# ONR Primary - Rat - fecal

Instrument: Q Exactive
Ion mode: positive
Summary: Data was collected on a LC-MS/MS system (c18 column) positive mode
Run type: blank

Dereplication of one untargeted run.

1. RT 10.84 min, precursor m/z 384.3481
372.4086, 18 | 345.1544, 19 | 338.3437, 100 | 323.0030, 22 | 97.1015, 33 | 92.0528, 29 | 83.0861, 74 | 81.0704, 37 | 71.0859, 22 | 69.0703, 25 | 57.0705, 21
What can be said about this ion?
Ion C23H46NO3+, likely [M+H]+ of C23H45NO3; structure open.
Peak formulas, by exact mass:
- 57.0705 C4H9+
- 69.0703 C5H9+
- 71.0859 C5H11+
- 81.0704 C6H9+
- 83.0861 C6H11+
- 97.1015 C7H13+
- 338.3437 C22H44NO+ (loss of CH2O2)

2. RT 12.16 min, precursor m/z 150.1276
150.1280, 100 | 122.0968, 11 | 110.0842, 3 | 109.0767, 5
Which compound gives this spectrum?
The ion is C10H16N+.
Peak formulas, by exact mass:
- 122.0968 C8H12N+ (loss of C2H4)
- 150.1280 C10H16N+ precursor

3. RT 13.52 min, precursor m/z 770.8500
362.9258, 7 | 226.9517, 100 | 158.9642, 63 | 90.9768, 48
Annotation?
No confident match or formula.

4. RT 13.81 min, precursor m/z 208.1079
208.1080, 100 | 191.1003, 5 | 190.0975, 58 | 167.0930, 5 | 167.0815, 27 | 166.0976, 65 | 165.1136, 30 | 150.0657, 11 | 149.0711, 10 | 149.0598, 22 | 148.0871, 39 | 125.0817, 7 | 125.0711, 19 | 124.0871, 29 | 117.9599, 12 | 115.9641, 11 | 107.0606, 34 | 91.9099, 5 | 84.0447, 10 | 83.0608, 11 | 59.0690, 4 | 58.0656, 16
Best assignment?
The ion is C10H14N3O2+.
Peak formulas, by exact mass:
- 58.0656 C3H8N+
- 83.0608 C4H7N2+
- 84.0447 C4H6NO+
- 107.0606 C6H7N2+
- 124.0871 C6H10N3+ (loss of C4H4O2)
- 125.0711 C6H9N2O+ (loss of C4H5NO)
- 148.0871 C8H10N3+ (loss of C2H4O2)
- 149.0598 C9H9O2+ (loss of CH5N3)
- 149.0711 C8H9N2O+ (loss of C2H5NO)
- 166.0976 C8H12N3O+ (loss of C2H2O)
- 167.0815 C8H11N2O2+ (loss of C2H3N)
- 190.0975 C10H12N3O+ (loss of H2O)
- 208.1080 C10H14N3O2+ precursor

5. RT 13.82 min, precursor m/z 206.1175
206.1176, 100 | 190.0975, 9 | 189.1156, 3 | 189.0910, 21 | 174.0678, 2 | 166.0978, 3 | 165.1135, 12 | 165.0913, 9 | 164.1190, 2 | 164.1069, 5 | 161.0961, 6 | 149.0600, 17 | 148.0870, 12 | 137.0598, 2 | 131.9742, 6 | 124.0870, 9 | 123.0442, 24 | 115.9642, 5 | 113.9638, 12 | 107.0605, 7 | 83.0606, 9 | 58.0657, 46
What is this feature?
The ion is C12H16NO2+.
Peak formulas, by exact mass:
- 58.0657 C3H8N+
- 123.0442 C7H7O2+ (loss of C5H9N)
- 137.0598 C8H9O2+ (loss of C4H7N)
- 149.0600 C9H9O2+ (loss of C3H7N)
- 161.0961 C11H13O+ (loss of CH3NO)
- 164.1069 C10H14NO+ (loss of C2H2O)
- 165.0913 C10H13O2+ (loss of C2H3N)
- 189.0910 C12H13O2+ (loss of NH3)
- 206.1176 C12H16NO2+ precursor

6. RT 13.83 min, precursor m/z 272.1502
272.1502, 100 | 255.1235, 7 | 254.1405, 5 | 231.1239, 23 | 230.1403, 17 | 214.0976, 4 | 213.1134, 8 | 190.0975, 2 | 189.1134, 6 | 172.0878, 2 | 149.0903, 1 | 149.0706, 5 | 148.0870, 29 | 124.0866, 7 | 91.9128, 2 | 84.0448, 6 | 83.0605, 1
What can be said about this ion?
The ion is C14H18N5O+. This ion alone may not settle the call.
Peak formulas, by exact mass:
- 83.0605 C4H7N2+
- 84.0448 C4H6NO+
- 124.0866 C6H10N3+
- 148.0870 C8H10N3+
- 149.0706 C8H9N2O+
- 172.0878 C10H10N3+
- 189.1134 C10H13N4+ (loss of C4H5NO)
- 190.0975 C10H12N3O+ (loss of C4H6N2)
- 213.1134 C12H13N4+ (loss of C2H5NO)
- 214.0976 C12H12N3O+ (loss of C2H6N2)
- 230.1403 C12H16N5+ (loss of C2H2O)
- 231.1239 C12H15N4O+ (loss of C2H3N)
- 254.1405 C14H16N5+ (loss of H2O)
- 255.1235 C14H15N4O+ (loss of NH3)
- 272.1502 C14H18N5O+ precursor

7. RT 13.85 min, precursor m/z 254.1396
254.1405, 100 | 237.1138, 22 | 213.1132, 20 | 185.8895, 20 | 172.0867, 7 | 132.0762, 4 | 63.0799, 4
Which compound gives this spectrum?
The ion is C14H16N5+.
Peak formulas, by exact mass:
- 172.0867 C10H10N3+ (loss of C4H6N2)
- 213.1132 C12H13N4+ (loss of C2H3N)
- 237.1138 C14H13N4+ (loss of NH3)
- 254.1405 C14H16N5+ precursor
